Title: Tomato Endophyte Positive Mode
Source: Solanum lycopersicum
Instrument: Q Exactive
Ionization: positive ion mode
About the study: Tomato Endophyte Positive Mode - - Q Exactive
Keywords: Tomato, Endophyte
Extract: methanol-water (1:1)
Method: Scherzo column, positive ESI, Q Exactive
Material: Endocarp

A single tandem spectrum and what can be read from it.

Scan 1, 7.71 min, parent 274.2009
70.066: 118 (C4H8N+); 79.055: 83 (C6H7+ (C8H21NO4 lost)); 81.070: 134 (C6H9+ (C8H19NO4 lost)); 83.061: 80; 84.045: 98 (C4H6NO+ (C10H22O3 lost));
84.081: 228 (C5H10N+ (C9H18O4 lost)); 86.097: 333 (C5H12N+ (C9H16O4 lost)); 93.070: 141 (C7H9+ (C7H19NO4 lost)); 95.086: 182 (C7H11+ (C7H17NO4 lost)); 129.102: 81;
143.118: 127; 144.102: 166 (C7H14NO2+ (C7H14O2 lost)); 161.129: 161; 212.201: 139 (C13H26NO+ (CH2O3 lost)); 238.181: 162 (C14H24NO2+ (2 H2O lost));
256.165: 93; 256.191: 481 (C14H26NO3+ (H2O lost)); 274.201: 999 (C14H28NO4+ precursor)
Annotation: Best ion formula, uncertain: C14H28NO4+.
Structure candidates for C14H27NO4 [M+H]+, most likely first: CC1NC(CCCCCC(O)CC(=O)O)CCC1O (in silico): 0.15; other: 0.85
